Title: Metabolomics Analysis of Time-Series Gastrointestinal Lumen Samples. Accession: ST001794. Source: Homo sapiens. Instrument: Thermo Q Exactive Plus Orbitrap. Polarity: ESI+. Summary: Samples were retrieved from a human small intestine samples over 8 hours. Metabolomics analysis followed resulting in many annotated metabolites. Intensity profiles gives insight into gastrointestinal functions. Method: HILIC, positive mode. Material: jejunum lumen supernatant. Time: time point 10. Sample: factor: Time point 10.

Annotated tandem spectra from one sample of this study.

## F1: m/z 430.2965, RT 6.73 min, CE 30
430.2961 (21, C26H40NO4+ precursor), 412.2856 (100, C26H38NO3+), 337.2533 (66, C24H33O+), 319.2430 (31, C24H31+), 227.1437 (19, C16H19O+), 213.1643 (13, C16H21+), 209.1332 (18, C16H17+), 199.1487 (13, C15H19+), 158.0816 (19, C7H12NO3+), 76.0395 (26, C2H6NO2+)
ID: The ion is C26H40NO4+. Class: Steroids and steroid derivatives.

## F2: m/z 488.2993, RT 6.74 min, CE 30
488.2992 (100, C26H43NNaO6+ precursor), 470.2909 (7), 414.2981 (1, C24H41NNaO3+), 413.2689 (9, C26H37O4+), 395.1250 (1), 296.0942 (1), 245.7976 (1), 122.0698 (1), 113.8432 (1)
ID: [M+Na]+ of C26H43NO6: glycocholic acid, CC(CCC(=O)NCC(=O)O)C1CCC2C3C(O)CC4CC(O)CCC4(C)C3CC(O)C12C, or an isomer much like it. Class: Steroids and steroid derivatives.
Possible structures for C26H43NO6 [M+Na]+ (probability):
- glycocholic acid, CC(CCC(=O)NCC(=O)O)C1CCC2C3C(O)CC4CC(O)CCC4(C)C3CC(O)C12C: 0.35
- glycohyocholic acid, CC(CCC(=O)NCC(=O)O)C1CCC2C3C(O)C(O)C4CC(O)CCC4(C)C3CCC12C: 0.08
- CC(CCC(=O)NCC(=O)O)C1CCC2C3CC(O)C4CC(O)CCC4(C)C3CC(O)C12C: 0.07
- CC(CCC(=O)NCC(=O)O)C1CCC2C3(O)CCC4CC(O)CCC4(C)C3CC(O)C12C: 0.05
- none of these: 0.45

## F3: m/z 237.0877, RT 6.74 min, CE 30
237.0877 (100, C11H13N2O4+ precursor), 220.0518 (1), 213.9227 (4), 200.7741 (1), 191.0820 (14, C10H11N2O2+), 130.0501 (11, C5H8NO3+), 126.0553 (4, C6H8NO2+), 108.0447 (22, C6H6NO+), 84.0445 (4, C4H6NO+), 55.9347 (1)
ID: Ion C11H13N2O4+, likely [M+H]+ of C11H12N2O4; structure open. Class: Carboxylic acids and derivatives.

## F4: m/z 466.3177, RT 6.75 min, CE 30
430.2960 (21, C26H40NO4+), 412.2855 (100, C26H38NO3+), 337.2534 (52, C24H33O+), 319.2432 (26, C24H31+), 227.1439 (12, C16H19O+), 213.1642 (11, C16H21+), 209.1329 (14, C16H17+), 199.1484 (8, C15H19+), 158.0816 (12, C7H12NO3+ (piece *C(C)CCC(=O)NCC(=O)O)), 76.0395 (16, C2H6NO2+)
ID: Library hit: glycocholic acid; C26H43NO6; [M+H]+; CC(CCC(=O)NCC(=O)O)C1CCC2C3C(O)CC4CC(O)CCC4(C)C3CC(O)C12C. Regioisomers cannot be ruled out by MS2. Class: Steroids and steroid derivatives.

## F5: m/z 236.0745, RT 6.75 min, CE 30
219.0481 (100, C12H11O2S+), 172.0607 (24), 141.0005 (27, C6H5O2S+ (piece *S(=O)(=O)c1ccccc1)), 126.0552 (6)
ID: [M+NH4]+ of C12H10O2S: Diphenylsulfone, O=S(=O)(c1ccccc1)c1ccccc1.
Possible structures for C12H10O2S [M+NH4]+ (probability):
- Diphenylsulfone, O=S(=O)(c1ccccc1)c1ccccc1: 0.95
- none of these: 0.05

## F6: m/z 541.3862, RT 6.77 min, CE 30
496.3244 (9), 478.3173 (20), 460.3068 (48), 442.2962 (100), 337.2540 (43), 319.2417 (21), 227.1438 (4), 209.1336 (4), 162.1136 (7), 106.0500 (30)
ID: Not annotated.

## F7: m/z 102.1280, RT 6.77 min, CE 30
102.1280 (100, C6H16N+ precursor), 74.0966 (17, C4H12N+), 74.0603 (2), 72.0811 (1, C4H10N+), 63.9885 (1), 60.0811 (19, C3H10N+), 58.0656 (5, C3H8N+)
ID: The ion is C6H16N+. Class: Organonitrogen compounds.

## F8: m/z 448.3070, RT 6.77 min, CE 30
430.2970 (18, C26H40NO4+), 412.2855 (100, C26H38NO3+), 337.2537 (58, C24H33O+), 319.2437 (29, C24H31+), 227.1443 (14, C16H19O+), 213.1639 (14, C16H21+), 209.1332 (20, C16H17+), 199.1484 (11, C15H19+), 158.0818 (11, C7H12NO3+ (piece *C(C)CCC(=O)NCC(=O)O)), 76.0396 (20, C2H6NO2+)
ID: Neutral formula C26H43NO6 ([M+H-H2O]+); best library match glycocholic acid, SMILES CC(CCC(=O)NCC(=O)O)C1CCC2C3C(O)CC4CC(O)CCC4(C)C3CC(O)C12C. No standard was run, so an isomer is possible. Belongs to Lipids and lipid-like molecules / Steroids and steroid derivatives.

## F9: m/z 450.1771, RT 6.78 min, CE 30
450.1765 (22, C22H28NO9+ precursor), 414.3004 (5), 274.1446 (100, C16H20NO3+), 189.0551 (40, C11H9O3+), 161.0602 (3), 152.1072 (3), 123.0443 (3), 112.0761 (3), 86.0966 (7, C5H12N+)
ID: The ion is C22H28NO9+.

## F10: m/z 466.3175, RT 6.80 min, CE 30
430.2969 (20, C26H40NO4+), 412.2856 (100, C26H38NO3+), 337.2534 (55, C24H33O+), 319.2431 (27, C24H31+), 227.1801 (8, C17H23+), 227.1441 (14, C16H19O+), 213.1645 (12, C16H21+), 209.1331 (14, C16H17+), 158.0817 (11, C7H12NO3+ (piece *C(C)CCC(=O)NCC(=O)O)), 76.0395 (20, C2H6NO2+)
ID: [M+H]+ of glycocholic acid (C26H43NO6); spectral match. CC(CCC(=O)NCC(=O)O)C1CCC2C3C(O)CC4CC(O)CCC4(C)C3CC(O)C12C

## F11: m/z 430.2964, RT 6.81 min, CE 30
430.2990 (21, C26H40NO4+ precursor), 412.2857 (100, C26H38NO3+), 337.2536 (71, C24H33O+), 319.2430 (37, C24H31+), 227.1445 (18, C16H19O+), 213.1647 (15, C16H21+), 209.1334 (21, C16H17+), 199.1489 (12, C15H19+), 158.0817 (19, C7H12NO3+), 76.0395 (26, C2H6NO2+)
ID: The ion is C26H40NO4+. Class: Steroids and steroid derivatives.

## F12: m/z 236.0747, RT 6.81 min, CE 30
219.0481 (100, C12H11O2S+), 218.1394 (9), 172.0606 (77), 165.8136 (7), 159.1064 (6), 141.0007 (23, C6H5O2S+ (piece *S(=O)(=O)c1ccccc1)), 96.8593 (6), 95.0496 (7, C6H7O+), 56.0500 (7)
ID: [M+NH4]+ of C12H10O2S: Diphenylsulfone, O=S(=O)(c1ccccc1)c1ccccc1.
Possible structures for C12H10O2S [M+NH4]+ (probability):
- Diphenylsulfone, O=S(=O)(c1ccccc1)c1ccccc1: 0.94
- none of these: 0.06

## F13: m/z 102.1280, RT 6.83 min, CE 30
102.1280 (100, C6H16N+ precursor), 74.0966 (16, C4H12N+), 74.0603 (1), 72.0812 (2, C4H10N+), 68.0886 (1), 60.0811 (15, C3H10N+), 58.0655 (6, C3H8N+)
ID: The ion is C6H16N+. Class: Organonitrogen compounds.

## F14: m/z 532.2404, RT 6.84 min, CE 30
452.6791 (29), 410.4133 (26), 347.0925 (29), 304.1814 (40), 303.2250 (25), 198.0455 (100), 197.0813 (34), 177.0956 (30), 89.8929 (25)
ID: No annotation.

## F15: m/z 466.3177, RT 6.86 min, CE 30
430.2967 (17, C26H40NO4+), 412.2857 (100, C26H38NO3+), 337.2537 (53, C24H33O+), 319.2429 (25, C24H31+), 227.1442 (14, C16H19O+), 213.1645 (10, C16H21+), 209.1335 (13, C16H17+), 199.1495 (7, C15H19+), 158.0813 (11, C7H12NO3+ (piece *C(C)CCC(=O)NCC(=O)O)), 76.0395 (17, C2H6NO2+)
ID: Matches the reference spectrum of glycocholic acid. Formula C26H43NO6, ion [M+H]+, structure CC(CCC(=O)NCC(=O)O)C1CCC2C3C(O)CC4CC(O)CCC4(C)C3CC(O)C12C.

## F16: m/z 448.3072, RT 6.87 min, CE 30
430.2955 (22, C26H40NO4+), 412.2851 (100, C26H38NO3+), 337.2529 (65, C24H33O+), 319.2433 (32, C24H31+), 227.1428 (17, C16H19O+), 213.1646 (11, C16H21+), 209.1336 (14, C16H17+), 199.1489 (12, C15H19+), 158.0812 (15, C7H12NO3+), 76.0394 (21, C2H6NO2+)
ID: The ion is C26H42NO5+. Class: Steroids and steroid derivatives.

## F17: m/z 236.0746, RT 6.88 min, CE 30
219.0481 (100, C12H11O2S+), 196.8360 (29), 172.0610 (54), 169.2044 (5), 141.0005 (22, C6H5O2S+ (piece *S(=O)(=O)c1ccccc1)), 116.1554 (5), 104.1075 (21)
ID: [M+NH4]+ of C12H10O2S: Diphenylsulfone, O=S(=O)(c1ccccc1)c1ccccc1.
Possible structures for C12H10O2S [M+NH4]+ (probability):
- Diphenylsulfone, O=S(=O)(c1ccccc1)c1ccccc1: 0.94
- none of these: 0.06

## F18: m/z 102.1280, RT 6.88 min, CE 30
102.1280 (100, C6H16N+ precursor), 74.0965 (16, C4H12N+), 74.0602 (1), 72.0812 (1, C4H10N+), 60.0811 (12, C3H10N+), 58.0656 (8, C3H8N+)
ID: The ion is C6H16N+. Class: Organonitrogen compounds.

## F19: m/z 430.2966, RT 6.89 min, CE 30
430.2965 (20, C26H40NO4+ precursor), 412.2859 (100, C26H38NO3+), 337.2537 (73, C24H33O+), 319.2433 (40, C24H31+), 227.1431 (18, C16H19O+), 213.1644 (16, C16H21+), 209.1332 (21, C16H17+), 199.1492 (15, C15H19+), 158.0819 (14, C7H12NO3+), 76.0395 (29, C2H6NO2+)
ID: The ion is C26H40NO4+.

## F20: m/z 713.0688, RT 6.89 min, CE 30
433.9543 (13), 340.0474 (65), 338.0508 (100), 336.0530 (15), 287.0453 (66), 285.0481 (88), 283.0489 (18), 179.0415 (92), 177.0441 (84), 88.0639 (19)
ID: No confident match or formula.

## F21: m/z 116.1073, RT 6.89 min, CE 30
116.1073 (9, C6H14NO+ precursor), 74.0968 (21, C4H12N+), 72.0810 (100, C4H10N+)
ID: The ion is C6H14NO+.

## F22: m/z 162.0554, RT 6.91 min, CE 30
162.0554 (100, C9H8NO2+ precursor), 145.0287 (11, C9H5O2+), 144.0448 (3, C9H6NO+), 135.0444 (1), 134.0604 (29, C8H8NO+), 117.0338 (3, C8H5O+), 106.0654 (3, C7H8N+), 89.0390 (1)
ID: The ion is C9H8NO2+. May be an in-source fragment.

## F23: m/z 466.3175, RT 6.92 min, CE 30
430.2960 (24, C26H40NO4+), 412.2859 (100, C26H38NO3+), 337.2536 (53, C24H33O+), 319.2430 (25, C24H31+), 227.1799 (7, C17H23+), 227.1436 (11, C16H19O+), 213.1651 (10, C16H21+), 209.1330 (14, C16H17+), 158.0815 (11, C7H12NO3+ (piece *C(C)CCC(=O)NCC(=O)O)), 76.0396 (16, C2H6NO2+)
ID: [M+H]+ of glycocholic acid (C26H43NO6); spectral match. CC(CCC(=O)NCC(=O)O)C1CCC2C3C(O)CC4CC(O)CCC4(C)C3CC(O)C12C No standard was run, so an isomer is possible. Class: Lipids and lipid-like molecules / Steroids and steroid derivatives.

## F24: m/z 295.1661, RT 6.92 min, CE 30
295.1660 (12, C15H23N2O4+ precursor), 136.0761 (100, C8H10NO+), 119.0491 (4), 86.0965 (3)
ID: [M+H]+ of C15H22N2O4: H-Tyr-Leu-OH, CC(C)CC(NC(=O)C(N)Cc1ccc(O)cc1)C(=O)O, or an isomer much like it. Class: Carboxylic acids and derivatives.
Possible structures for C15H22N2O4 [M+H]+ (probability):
- H-Tyr-Leu-OH, CC(C)CC(NC(=O)C(N)Cc1ccc(O)cc1)C(=O)O: 0.40
- H-Tyr-Ile-OH, CCC(C)C(NC(=O)C(N)Cc1ccc(O)cc1)C(=O)O: 0.09
- none of these: 0.51

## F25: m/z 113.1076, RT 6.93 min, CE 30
113.1075 (82, C6H13N2+ precursor), 96.0810 (83, C6H10N+), 81.0578 (2), 79.0546 (3), 72.0808 (3), 70.0653 (100, C4H8N+), 58.0655 (9, C3H8N+), 56.0499 (3)
ID: The ion is C6H13N2+.
Possible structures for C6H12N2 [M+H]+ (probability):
- 2,4,5-trimethyl-2,3-dihydro-1H-imidazole, CC1=C(C)NC(C)N1: 0.05
- 5,6-dimethyl-1,2,3,6-tetrahydropyrazine, CC1=NCCNC1C: 0.05
- 1,2,3,6,7,8-hexahydro-1,4-diazocine, C1=NCCNCCC1: 0.05
- 1-[(2R)-pyrrolidin-2-yl]ethanimine, CC(=N)C1CCCN1: 0.03
- none of these: 0.82

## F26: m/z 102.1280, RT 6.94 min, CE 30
102.1280 (100, C6H16N+ precursor), 74.0966 (16, C4H12N+), 74.0600 (1), 72.0810 (1, C4H10N+), 60.0811 (13, C3H10N+), 58.0655 (6, C3H8N+), 57.0702 (1, C4H9+)
ID: The ion is C6H16N+. Class: Organonitrogen compounds.

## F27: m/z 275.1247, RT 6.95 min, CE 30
257.1137 (22, C11H17N2O5+), 143.0819 (6, C6H11N2O2+), 125.0713 (100, C6H9N2O+)
ID: Ion C11H19N2O6+, likely [M+H]+ of C11H18N2O6; structure open.

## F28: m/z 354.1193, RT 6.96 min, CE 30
220.1192 (3), 162.0554 (100, C9H8NO2+), 145.0285 (2), 134.0603 (2)
ID: The ion is C16H20NO8+.

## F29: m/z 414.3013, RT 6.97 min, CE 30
414.3012 (100, C26H40NO3+ precursor), 339.2690 (38, C24H35O+), 321.2585 (25, C24H33+), 215.1800 (20, C16H23+), 201.1643 (22, C15H21+), 175.1488 (12, C13H19+), 161.1327 (11, C12H17+), 158.0817 (19, C7H12NO3+), 147.1172 (11, C11H15+), 76.0395 (34, C2H6NO2+)
ID: The ion is C26H40NO3+. Class: Steroids and steroid derivatives. May be an in-source fragment.

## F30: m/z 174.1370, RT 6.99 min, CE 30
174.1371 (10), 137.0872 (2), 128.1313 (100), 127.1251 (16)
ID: Unknown.

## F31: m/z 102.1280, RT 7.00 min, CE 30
102.1280 (100, C6H16N+ precursor), 74.0966 (16, C4H12N+), 74.0602 (1), 72.0809 (3, C4H10N+), 60.0812 (15, C3H10N+), 58.0654 (7, C3H8N+), 57.0701 (1, C4H9+)
ID: The ion is C6H16N+. Class: Organonitrogen compounds.

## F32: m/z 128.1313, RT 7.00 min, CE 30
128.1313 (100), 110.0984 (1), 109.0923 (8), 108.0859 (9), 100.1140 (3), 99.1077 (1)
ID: Unknown.

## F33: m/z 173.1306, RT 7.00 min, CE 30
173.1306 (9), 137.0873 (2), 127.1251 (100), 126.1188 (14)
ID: Unassigned.

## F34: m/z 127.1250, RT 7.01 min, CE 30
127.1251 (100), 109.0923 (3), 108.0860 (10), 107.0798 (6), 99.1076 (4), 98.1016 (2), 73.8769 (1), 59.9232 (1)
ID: Unassigned.

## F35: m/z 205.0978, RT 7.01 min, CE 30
205.0979 (3, C11H13N2O2+ precursor), 188.0712 (100, C11H10NO2+), 170.0602 (2, C11H8NO+), 159.0921 (6, C10H11N2+), 146.0605 (45, C9H8NO+), 144.0813 (8, C10H10N+), 132.0811 (2, C9H10N+), 118.0656 (3, C8H8N+)
ID: C11H12N2O2, seen as [M+H]+. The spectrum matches Tryptophan, C(N)(Cc1c[nH]c2ccccc12)C(=O)O (MSI level 2). Alternative with the same formula: O=C(O)CNCc1c[nH]c2ccccc12.

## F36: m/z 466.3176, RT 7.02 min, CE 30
430.2962 (24, C26H40NO4+), 412.2857 (100, C26H38NO3+), 337.2534 (51, C24H33O+), 319.2440 (21), 227.1440 (12, C16H19O+), 213.1653 (10, C16H21+), 209.1337 (14, C16H17+), 199.1498 (8), 158.0818 (16, C7H12NO3+ (piece *C(C)CCC(=O)NCC(=O)O)), 76.0396 (14, C2H6NO2+)
ID: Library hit: glycocholic acid; C26H43NO6; [M+H]+; CC(CCC(=O)NCC(=O)O)C1CCC2C3C(O)CC4CC(O)CCC4(C)C3CC(O)C12C. Stereochemistry is not determined.

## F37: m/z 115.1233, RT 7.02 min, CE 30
115.1232 (4, C6H15N2+ precursor), 98.0967 (8, C6H12N+), 72.0810 (100, C4H10N+), 68.0157 (2), 58.0655 (2), 55.0545 (15, C4H7+)
ID: Ion C6H15N2+, likely [M+H]+ of C6H14N2; structure open.
Possible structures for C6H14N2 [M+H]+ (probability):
- 2,4,5-trimethylimidazolidine, CC1NC(C)C(C)N1: 0.04
- 2-methyl-1,3-diazepane, CC1NCCCCN1: 0.04
- N'-ethenylbutane-1,4-diamine, C=CNCCCCN: 0.04
- 2-(aziridin-1-yl)-2-methylpropan-1-amine, CC(C)(CN)N1CC1: 0.03
- none of these: 0.85

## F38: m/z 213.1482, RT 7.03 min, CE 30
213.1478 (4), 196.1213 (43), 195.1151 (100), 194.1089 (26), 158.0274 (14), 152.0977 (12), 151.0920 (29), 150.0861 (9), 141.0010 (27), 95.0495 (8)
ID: No confident match or formula.
